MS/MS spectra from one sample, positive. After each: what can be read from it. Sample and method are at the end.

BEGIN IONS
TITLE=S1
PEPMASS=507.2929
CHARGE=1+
57.0704 8 C4H9+
67.0546 5 C5H7+
69.0701 5 C5H9+
71.0859 8 C5H11+
73.0287 5 C3H5O2+
81.0700 6 C6H9+
83.0856 2
85.1013 4
87.0442 8 C4H7O2+
89.0598 49 C4H9O2+
90.0631 2
93.0699 2
95.0855 10 C7H11+
97.1013 2
104.1070 5
107.0856 2
109.1013 4 C8H13+
121.1011 3
123.1168 3
133.0859 26
177.1121 7 C8H17O4+
253.2156 4
255.2318 100 C16H31O2+
256.2353 26
257.2387 2
387.2512 9
447.2718 13 C24H40NaO6+ loss of C2H4O2
507.2916 29 C26H44NaO8+ precursor
END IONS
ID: Ion C26H44NaO8+, likely [M+Na]+ of C26H44O8; structure open. RT = 427 s

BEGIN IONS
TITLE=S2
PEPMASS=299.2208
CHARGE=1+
55.0547 11 C4H7+
57.0340 5 C3H5O+
57.0704 24 C4H9+
67.0546 31 C5H7+
69.0702 27 C5H9+
71.0495 7 C4H7O+
71.0859 13 C5H11+
81.0701 52 C6H9+
83.0857 26 C6H11+
85.0649 8 C5H9O+
89.0598 8
93.0700 5 C7H9+
95.0855 100 C7H11+
97.1012 29 C7H13+
99.0804 8 C6H11O+
107.0858 5 C8H11+
109.1012 52 C8H13+
111.1168 11 C8H15+
121.1011 6 C9H13+
123.1168 25 C9H15+
133.0858 5
135.1169 6 C10H15+
137.1326 8 C10H17+
149.1326 6 C11H17+
163.1482 5 C12H19+
179.1795 15 C13H23+
245.2259 5
263.2365 8
END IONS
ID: Ion C17H31O4+, likely [M+H]+ of C17H30O4; structure open. RT = 416 s

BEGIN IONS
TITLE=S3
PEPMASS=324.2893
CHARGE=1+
55.0546 2
57.0703 3
62.0604 100 C2H8NO+
67.0545 7 C5H7+
69.0702 5 C5H9+
70.0654 8 C4H8N+
71.0857 2
79.0543 2
81.0700 10 C6H9+
83.0857 4
93.0698 4
95.0855 11 C7H11+
97.1014 2
107.0855 3
109.1011 6 C8H13+
112.0869 3
121.1012 3
123.1168 3
133.1012 2
135.1169 3
137.1328 2
149.1326 1
161.1324 2
163.1478 2
245.2264 2
306.2784 4
307.2612 3
324.2902 10 C20H38NO2+ precursor
END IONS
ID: Lipid NAE 18:2 (C20H37NO2, [M+H]+); chains and positions are not fixed. RT = 414 s

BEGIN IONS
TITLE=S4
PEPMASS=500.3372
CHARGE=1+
57.0704 31 C4H9+
71.0858 32 C5H11+
81.0699 22 C6H9+
84.0809 27 C5H10N+
85.1013 20 C6H13+
87.0441 36 C4H7O2+
89.0597 58
93.0699 20 C7H9+
95.0855 31 C7H11+
105.0699 17 C8H9+
107.0856 21 C8H11+
119.0855 20 C9H11+
121.1011 19 C9H13+
133.0859 26
133.1009 19
145.1012 24 C11H13+
147.1167 39 C11H15+
161.1325 22 C12H17+
199.1486 18 C15H19+
307.2410 26 C23H31+
325.2509 44 C23H33O+
353.2476 24 C24H33O2+
392.3318 28 C28H42N+
436.3214 82 C29H42NO2+ loss of CH2O2 + H2O
460.3006 37
460.8018 17
464.3154 54 C30H42NO3+ loss of 2 H2O
482.3264 100 C30H44NO4+ loss of H2O
END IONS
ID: The ion is C30H46NO5+. RT = 414 s

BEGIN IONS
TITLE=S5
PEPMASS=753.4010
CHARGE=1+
67.0546 54 C5H7+
71.0858 27
79.0544 46 C6H7+
81.0701 87 C6H9+
87.0441 39
89.0597 100
91.0542 48 C7H7+
93.0699 77 C7H9+
95.0855 83 C7H11+
105.0700 43 C8H9+
107.0855 51 C8H11+
109.1011 35 C8H13+
119.0856 60 C9H11+
121.1011 52 C9H13+
131.0855 33 C10H11+
133.0859 48
133.1011 50
135.1167 36 C10H15+
145.1012 39 C11H13+
147.1169 33 C11H15+
159.1169 40 C12H15+
173.1325 28 C13H17+
453.2968 31
513.3166 35
573.3410 32
633.3582 26
693.3832 36
753.4010 51 C39H61O14+ precursor
END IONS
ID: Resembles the [M+H]+ spectrum of 3-Ara-28-Glc-Bayogenin (CC1(C)CCC2(C(=O)OC3OC(CO)C(O)C(O)C3O)CCC3(C)C(=CCC4C5(C)CC(O)C(OC6OCC(O)C(O)C6O)C(C)(CO)C5CCC43C)C2C1, m/z 783.4525); the precursor differs by -C2H6. That gives C39H60O14 ([M+H]+). The link is tentative. RT = 425 s

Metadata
Sample origin: Homo sapiens
Mass spectrometer: Q Exactive
Study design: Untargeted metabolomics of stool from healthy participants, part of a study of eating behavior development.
Method: C18 RP-UHPLC, Q Exactive, positive mode
Material: stool
Extract: ethanol-water (9:1)
Clinical group: healthy
Study: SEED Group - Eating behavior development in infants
